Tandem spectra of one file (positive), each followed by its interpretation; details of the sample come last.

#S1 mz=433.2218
307.169 <100> C21H23O2+ | 361.178 <24> C24H25O3+ (H8O4 lost) | 308.172 <23> | 349.179 <17> C23H25O3+ (CH8O4 lost) | 173.096 <17> C12H13O+ | 107.049 <16> C7H7O+ | 379.190 <14> C24H27O4+ (3 H2O lost) | 133.049 <13> C5H9O4+ | 380.192 <12> | 325.180 <11> C21H25O3+
133.062 <10> | 187.112 <9> C13H15O+ | 203.069 <9> C12H11O3+ | 131.050 <9> C9H7O+ | 307.101 <8> | 159.079 <7> C11H11O+ | 147.080 <7> C10H11O+ | 213.130 <7> C15H17O+ | 350.181 <7> | 161.094 <7> C11H13O+
173.061 <6> C11H9O2+ | 209.118 <6> C12H17O3+ | 189.127 <6> C13H17O+ | 185.071 <6> | 319.172 <6> | 309.173 <5> | 201.133 <5> | 211.110 <5> C15H15O+ | 362.188 <5> | 417.146 <5>
326.178 <5> | 243.110 <5> | 397.202 <4> C24H29O5+ (2 H2O lost) | 81.035 <4> C5H5O+
Interpretation: C24H33O7+; most likely C24H32O7 as [M+H]+. No structure assigned. Confidence 0.94. RT 218 s.

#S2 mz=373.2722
355.263 <100> C24H35O2+ (H2O lost) | 373.274 <67> C24H37O3+ precursor | 356.264 <28> | 337.250 <18> C24H33O+ (2 H2O lost) | 253.157 <16> | 159.118 <16> C12H15+ | 358.163 <14> | 341.198 <14> | 169.090 <14> | 313.221 <13>
337.194 <13> | 161.130 <12> | 105.070 <10> C8H9+ | 95.040 <10> | 274.192 <10> | 185.126 <9> | 214.171 <9> | 217.204 <9> | 97.068 <9> | 187.145 <9>
223.129 <9> | 261.147 <9> C16H21O3+ | 145.100 <9> C11H13+ | 163.155 <9> | 166.097 <9> | 233.081 <9> | 241.213 <9> | 175.144 <9> | 256.214 <9> | 311.251 <9>
101.059 <8> C5H9O2+ | 179.122 <8> | 196.145 <8> | 213.162 <8> C16H21+ | 345.282 <8> C23H37O2+ (CO lost) | 113.100 <8>
Interpretation: Ion formula C24H37O3+; adduct and structure open. Confidence 0.92. RT 257 s.

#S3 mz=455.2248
455.226 <100> C21H36NaO9+ precursor | 211.094 <24> C9H16NaO4+ | 245.155 <9> C16H21O2+ | 267.122 <8> | 181.089 <7> | 259.143 <7> | 212.092 <6> | 239.204 <5> | 285.121 <5> C10H21O9+ | 452.309 <5>
115.080 <5> | 291.142 <5> | 101.061 <5> C5H9O2+ | 279.054 <5> | 341.203 <5> | 347.168 <5> | 365.223 <5> | 239.067 <5> | 438.219 <5> | 241.139 <5> C11H22NaO4+
286.118 <5> | 198.086 <5> | 137.094 <4> | 239.130 <4> C13H19O4+ | 193.097 <4> | 245.111 <4> | 422.300 <4> | 423.274 <4> | 121.098 <4> | 191.173 <4>
225.114 <4> C12H17O4+ | 296.193 <4> | 401.247 <4> | 134.101 <4> | 195.101 <4> | 199.146 <4>
Interpretation: Ion formula probably C21H36NaO9+. RT 258 s.

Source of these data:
Source given for the study: Homo sapiens
MS platform: maXis
Method: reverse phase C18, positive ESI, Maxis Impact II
Material: shirt swab
Time: Week 11
Dataset: Lululemon clothes study
Tags: clothes, beauty
